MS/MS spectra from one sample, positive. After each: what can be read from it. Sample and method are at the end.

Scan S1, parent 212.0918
• 87.0440[20] [C4H7O2+]
• 105.8642[2]
• 108.0444[9] [C6H6NO+]
• 126.0549[13] [C6H8NO2+]
• 166.0972[3]
• 168.0654[3] [C8H10NO3+]
• 194.0427[2]
• 194.0812[40] [C10H12NO3+]
• 195.1127[9]
• 212.0906[100] [C10H14NO4+ (precursor)]
What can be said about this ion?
Composition C10H14NO4+; not identified further. Estimated probability 0.99. RT = 4.0 min.
Possible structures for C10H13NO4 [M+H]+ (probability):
- 4-[2-formyl-5-(hydroxymethyl)pyrrol-1-yl]butanoic acid, O=Cc1ccc(CO)n1CCCC(=O)O: 0.15
- 4-[5-hydroxy-2-(hydroxymethyl)pyridin-1-ium-1-yl]butanoate, O=C([O-])CCC[n+]1cc(O)ccc1CO: 0.08
- 4-(3-hydroxy-2-methyl-4-oxo-1-pyridinyl)butanoic acid, Cc1c(O)c(=O)ccn1CCCC(=O)O: 0.03
- something else: 0.74

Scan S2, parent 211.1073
• 80.0496[7] [C5H6N+]
• 106.0290[6] [C6H4NO+]
• 108.0806[6] [C7H10N+]
• 136.0758[7] [C8H10NO+]
• 144.9610[18]
• 165.0662[20] [C8H9N2O2+]
• 165.1023[11] [C9H13N2O+]
• 168.0655[100] [C8H10NO3+]
• 193.0975[8] [C10H13N2O2+]
• 211.1069[94] [C10H15N2O3+ (precursor)]
Annotation?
Composition C10H15N2O3+; not identified further. Estimated probability 0.98. RT = 4.0 min.
Possible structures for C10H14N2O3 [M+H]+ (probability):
- N,N-bis(2-hydroxyethyl)pyridine-4-carboxamide, O=C(c1ccncc1)N(CCO)CCO: 0.17
- something else: 0.83

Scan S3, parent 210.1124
• 55.0546[3] [C4H7+]
• 61.0521[1]
• 101.0598[15] [C5H9O2+]
• 110.0601[25] [C6H8NO+]
• 153.0630[2]
• 164.0696[2] [C9H10NO2+]
• 210.1124[100] [C11H16NO3+ (precursor)]
Best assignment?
Composition C11H16NO3+; not identified further. Estimated probability 0.99. RT = 4.0 min

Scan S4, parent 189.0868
• 55.0180[6] [C3H3O+]
• 55.0544[9] [C4H7+]
• 89.0344[20] [C2H5N2O2+]
• 100.0757[100] [C5H10NO+]
• 101.0597[37] [C5H9O2+]
• 127.0865[5] [C6H11N2O+]
• 133.0082[6]
• 151.0179[10]
• 179.0123[9]
• 189.0866[98] [C7H13N2O4+ (precursor)]
What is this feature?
Composition C7H13N2O4+; not identified further. Likely class: Carboxylic acids and derivatives. Estimated probability 1.00. RT = 4.0 min

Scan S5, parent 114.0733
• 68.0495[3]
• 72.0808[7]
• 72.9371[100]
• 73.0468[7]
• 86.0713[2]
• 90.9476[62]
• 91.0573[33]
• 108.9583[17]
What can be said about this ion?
No confident match or formula. RT = 4.1 min

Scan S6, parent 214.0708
• 113.9634[11]
• 140.0706[17] [C7H10NO2+]
• 141.0004[20]
• 142.0500[21] [C6H8NO3+]
• 158.0268[15]
• 168.0654[27] [C8H10NO3+]
• 186.0759[11] [C8H12NO4+]
• 196.0606[33] [C9H10NO4+]
• 196.0961[10]
• 214.0718[100] [C9H12NO5+ (precursor)]
Which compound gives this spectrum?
C9H12NO5+; most likely C9H11NO5 as [M+H]+. No structure assigned. Estimated probability 0.80. RT = 4.1 min

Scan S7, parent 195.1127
• 86.0600[6] [C4H8NO+]
• 87.0440[100] [C4H7O2+]
• 92.0788[4]
• 109.0760[77] [C6H9N2+]
• 138.0660[4]
• 195.1122[87] [C10H15N2O2+ (precursor)]
Identity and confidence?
Composition C10H15N2O2+; not identified further. Estimated probability 1.00. RT = 4.2 min

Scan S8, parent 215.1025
• 72.0808[23] [C4H10N+]
• 74.0964[13] [C4H12N+]
• 99.0914[8] [C5H11N2+]
• 110.0238[6] [C5H4NO2+]
• 127.0866[36] [C6H11N2O+]
• 145.0173[7]
• 152.0706[100] [C8H10NO2+]
• 155.0812[6] [C7H11N2O2+]
• 173.0923[21] [C7H13N2O3+]
• 198.0759[30] [C9H12NO4+]
What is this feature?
Composition C9H15N2O4+; not identified further. Estimated probability 0.99. RT = 4.2 min

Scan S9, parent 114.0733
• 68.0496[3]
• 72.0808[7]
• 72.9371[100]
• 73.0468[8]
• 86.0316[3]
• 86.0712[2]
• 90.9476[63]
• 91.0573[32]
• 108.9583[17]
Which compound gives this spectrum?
No annotation. RT = 4.2 min

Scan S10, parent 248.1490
• 99.0440[10] [C5H7O2+]
• 114.0911[15] [C6H12NO+]
• 157.9661[12]
• 160.0969[20] [C7H14NO3+]
• 184.0966[13] [C9H14NO3+]
• 202.1073[100] [C9H16NO4+]
• 204.1229[43] [C9H18NO4+]
• 230.1020[12]
• 230.1382[29] [C11H20NO4+]
• 248.1497[33] [C11H22NO5+ (precursor)]
Which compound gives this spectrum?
C11H22NO5+; most likely C11H21NO5 as [M+H]+. No structure assigned. Likely class: Carboxylic acids and derivatives. Estimated probability 0.96. RT = 4.2 min

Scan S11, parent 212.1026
• 87.0440[70] [C4H7O2+]
• 108.0443[46] [C6H6NO+]
• 126.0549[100] [C6H8NO2+]
• 184.1084[3]
• 194.0815[3]
Identity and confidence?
Tentative composition C9H14N3O3+. Estimated probability 0.82. RT = 4.2 min

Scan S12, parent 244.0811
• 97.0282[27] [C5H5O2+]
• 130.0498[100] [C5H8NO3+]
• 180.0653[34] [C9H10NO3+]
• 184.0597[11] [C8H10NO4+]
• 196.0609[11] [C9H10NO4+]
• 198.1121[18]
• 208.0959[10]
• 226.0711[89] [C10H12NO5+]
• 226.1066[11]
• 244.0802[44] [C10H14NO6+ (precursor)]
Best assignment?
C10H14NO6+; most likely C10H13NO6 as [M+H]+. No structure assigned. Estimated probability 0.94. RT = 4.2 min

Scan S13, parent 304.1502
• 72.0808[35] [C4H10N+]
• 134.0444[2]
• 143.1179[100] [C7H15N2O+]
• 171.1129[39] [C8H15N2O2+]
• 205.0817[3]
• 206.9562[2]
• 233.1125[4]
• 258.1156[2]
• 304.1502[33] [C12H22N3O6+ (precursor)]
What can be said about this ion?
C12H22N3O6+; most likely C12H21N3O6 as [M+H]+. No structure assigned. Likely class: Polypeptides. Estimated probability 1.00. RT = 4.3 min.
Possible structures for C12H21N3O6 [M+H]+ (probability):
- Val-Ala-Asp, CC(NC(=O)C(N)C(C)C)C(=O)NC(CC(=O)O)C(=O)O: 0.08
- Ala-Val-Asp, CC(N)C(=O)NC(C(=O)NC(CC(=O)O)C(=O)O)C(C)C: 0.03
- something else: 0.89

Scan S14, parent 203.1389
• 84.0807[44] [C5H10N+]
• 126.0913[30] [C7H12NO+]
• 129.1022[100] [C6H13N2O+]
• 140.1071[18] [C8H14NO+]
• 144.1019[42] [C7H14NO2+]
• 153.1022[11] [C8H13N2O+]
• 154.0863[9] [C8H12NO2+]
• 171.1129[11] [C8H15N2O2+]
• 186.1126[23] [C9H16NO3+]
• 203.1377[89] [C9H19N2O3+ (precursor)]
Annotation?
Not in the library, but it fragments like N-alpha-acetyllysine (CC(O)=NC(CCCCN)C(=O)O) offset by +14.0157 = +CH2. Ion C9H19N2O3+, neutral C9H18N2O3. The scaffold is a hypothesis. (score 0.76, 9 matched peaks). RT = 4.3 min

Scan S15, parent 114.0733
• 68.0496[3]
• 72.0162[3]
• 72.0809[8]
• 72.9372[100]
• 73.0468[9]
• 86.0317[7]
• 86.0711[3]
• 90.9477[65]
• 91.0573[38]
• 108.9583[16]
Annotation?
Unknown. RT = 4.3 min

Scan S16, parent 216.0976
• 87.0440[9] [C4H7O2+]
• 112.0507[7] [C4H6N3O+]
• 116.0707[5] [C5H10NO2+]
• 128.0820[5] [C5H10N3O+]
• 130.0611[14] [C4H8N3O2+]
• 180.0768[6] [C8H10N3O2+]
• 188.1029[4] [C7H14N3O3+]
• 198.0875[37] [C8H12N3O3+]
• 198.1122[4]
• 216.0982[100] [C8H14N3O4+ (precursor)]
Identity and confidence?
C8H14N3O4+; most likely C8H13N3O4 as [M+H]+. No structure assigned. Estimated probability 0.87. RT = 4.3 min

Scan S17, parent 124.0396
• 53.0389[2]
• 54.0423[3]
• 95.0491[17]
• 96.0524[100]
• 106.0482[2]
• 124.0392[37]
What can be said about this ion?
Unknown. RT = 4.3 min

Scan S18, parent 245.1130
• 84.0808[24] [C5H10N+]
• 116.0703[59] [C5H10NO2+]
• 130.0862[17] [C6H12NO2+]
• 191.0402[26]
• 199.1439[36]
• 203.1393[18]
• 209.0923[26] [C10H13N2O3+]
• 217.0184[21]
• 227.1027[100] [C10H15N2O4+]
• 245.1136[42] [C10H17N2O5+ (precursor)]
What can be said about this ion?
C10H17N2O5+; most likely C10H16N2O5 as [M+H]+. No structure assigned. Likely class: Carboxylic acids and derivatives. Estimated probability 0.94. RT = 4.3 min.
Possible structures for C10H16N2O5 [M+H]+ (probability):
- Glu-Pro, NC(CCC(=O)O)C(=O)N1CCCC1C(=O)O: 0.39
- something else: 0.61

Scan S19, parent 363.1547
• 136.0757[52] [C8H10NO+]
• 152.8068[5]
• 165.0544[59] [C9H9O3+]
• 182.0812[100] [C9H12NO3+]
• 345.1286[30]
Which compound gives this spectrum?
Composition C18H23N2O6+; not identified further. Likely class: Carboxylic acids and derivatives. Estimated probability 1.00. RT = 4.3 min

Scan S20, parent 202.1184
• 62.0602[10] [C2H8NO+]
• 74.0599[2] [C3H8NO+]
• 84.0808[4] [C5H10N+]
• 87.0438[2] [C4H7O2+]
• 101.0595[3] [C5H9O2+]
• 102.0913[30] [C5H12NO+]
• 156.1017[10]
• 184.1084[33] [C8H14N3O2+]
• 184.1331[3]
• 202.1190[100] [C8H16N3O3+ (precursor)]
Best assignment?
Composition C8H16N3O3+; not identified further. Estimated probability 0.94. RT = 4.3 min

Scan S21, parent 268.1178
• 55.0546[7] [C4H7+]
• 83.0492[5] [C5H7O+]
• 101.0598[25] [C5H9O2+]
• 106.0651[20] [C7H8N+]
• 132.0443[8] [C8H6NO+]
• 150.0549[16] [C8H8NO2+]
• 152.0566[18]
• 168.0655[52] [C8H10NO3+]
• 224.1281[5] [C12H18NO3+]
• 268.1177[100] [C13H18NO5+ (precursor)]
Annotation?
Composition C13H18NO5+; not identified further. Estimated probability 0.94. RT = 4.3 min

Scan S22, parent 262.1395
• 72.0808[10] [C4H10N+]
• 98.0599[6] [C5H8NO+]
• 116.0528[4]
• 130.0495[9] [C5H8NO3+]
• 156.0769[6] [C6H10N3O2+]
• 159.1128[100] [C7H15N2O2+]
• 187.1074[27] [C8H15N2O3+]
• 226.0712[7]
• 244.0982[4]
• 244.1196[8]
Annotation?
C10H20N3O5+; most likely C10H19N3O5 as [M+H]+. No structure assigned. Estimated probability 0.96. RT = 4.3 min.
Possible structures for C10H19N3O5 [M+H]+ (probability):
- Ser-Val-Gly, CC(C)C(NC(=O)C(N)CO)C(=O)NCC(=O)O: 0.41
- something else: 0.59

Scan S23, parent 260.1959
• 84.0808[100] [C5H10N+]
• 86.0962[2] [C5H12N+]
• 101.1073[10] [C5H13N2+]
• 129.1022[35] [C6H13N2O+]
• 130.0865[4] [C6H12NO2+]
• 147.1128[21] [C6H15N2O2+]
• 200.1037[5]
• 242.1391[6]
• 243.1701[28] [C12H23N2O3+]
• 260.1962[61] [C12H26N3O3+ (precursor)]
What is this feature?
Putatively H-Lys-Leu-OH (C12H25N3O3, [M+H]+): CC(C)CC(NC(=O)C(N)CCCCN)C(=O)O The spectrum does not separate it from Lysyl-Isoleucine (CCC(C)C(NC(=O)C(N)CCCCN)C(=O)O). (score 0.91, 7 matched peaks). RT = 4.3 min

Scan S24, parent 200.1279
• 70.0649[3] [C4H8N+]
• 84.0807[3] [C5H10N+]
• 100.0757[3] [C5H10NO+]
• 101.0598[5] [C5H9O2+]
• 136.1122[3] [C9H14N+]
• 140.1073[4] [C8H14NO+]
• 182.0456[4]
• 182.0929[22] [C10H14O3+•]
• 182.1176[17] [C10H16NO2+]
• 200.1282[100] [C10H18NO3+ (precursor)]
Which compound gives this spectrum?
Composition C10H18NO3+; not identified further. Estimated probability 0.99. RT = 4.3 min

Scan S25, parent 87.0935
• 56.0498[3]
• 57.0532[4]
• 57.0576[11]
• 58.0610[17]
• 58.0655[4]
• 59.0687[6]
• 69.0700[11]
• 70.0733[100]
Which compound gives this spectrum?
Not annotated. RT = 4.4 min

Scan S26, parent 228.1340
• 83.0603[43] [C4H7N2+]
• 116.0707[2] [C5H10NO2+]
• 117.0737[3]
• 129.0658[2] [C5H9N2O2+]
• 150.0554[1]
• 176.9844[1]
• 182.1289[25] [C9H16N3O+]
• 192.0656[3]
• 210.0756[7]
• 228.1346[100] [C10H18N3O3+ (precursor)]
What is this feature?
Tentative composition C10H18N3O3+. Estimated probability 0.83. RT = 4.4 min

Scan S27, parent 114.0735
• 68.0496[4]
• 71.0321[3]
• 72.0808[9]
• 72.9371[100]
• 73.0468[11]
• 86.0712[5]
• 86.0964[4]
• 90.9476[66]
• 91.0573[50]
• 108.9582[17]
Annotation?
Unassigned. RT = 4.4 min

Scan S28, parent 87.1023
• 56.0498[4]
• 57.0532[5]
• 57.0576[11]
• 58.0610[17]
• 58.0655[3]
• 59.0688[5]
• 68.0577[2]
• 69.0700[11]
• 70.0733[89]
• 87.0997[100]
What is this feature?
Not annotated. RT = 4.4 min

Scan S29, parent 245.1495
• 84.0808[50] [C5H10N+]
• 113.0349[6] [C4H5N2O2+]
• 116.0705[9] [C5H10NO2+]
• 181.1335[10] [C10H17N2O+]
• 182.1176[4] [C10H16NO2+]
• 199.1441[100] [C10H19N2O2+]
• 209.0918[6]
• 217.0650[5]
• 227.1032[15]
• 245.1497[100] [C11H21N2O4+ (precursor)]
Which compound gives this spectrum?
C11H21N2O4+; most likely C11H20N2O4 as [M+H]+. No structure assigned. Estimated probability 0.97. RT = 4.5 min.
Possible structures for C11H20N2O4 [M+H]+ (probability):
- NCCCCC(C(=O)O)N1CCCC1C(=O)O (in silico): 0.07
- NC(CCCCN1CCCC1C(=O)O)C(=O)O (in silico): 0.06
- something else: 0.87

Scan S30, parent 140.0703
• 68.0497[23] [C4H6N+]
• 70.0652[24] [C4H8N+]
• 94.0650[40] [C6H8N+]
• 96.0445[21] [C5H6NO+]
• 111.9682[22]
• 112.0757[83] [C6H10NO+]
• 116.9653[69]
• 116.9724[26]
• 122.0601[39] [C7H8NO+]
• 140.0705[100] [C7H10NO2+ (precursor)]
Identity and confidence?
Composition C7H10NO2+; not identified further. Estimated probability 1.00. RT = 4.5 min

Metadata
Source: Homo sapiens
Method: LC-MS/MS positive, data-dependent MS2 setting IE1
Material: stool
Treatment: vegan diet
Extract: wet
Data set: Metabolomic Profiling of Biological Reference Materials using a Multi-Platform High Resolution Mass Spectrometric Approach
Keywords: Metabolomics, Biofluid
MassIVE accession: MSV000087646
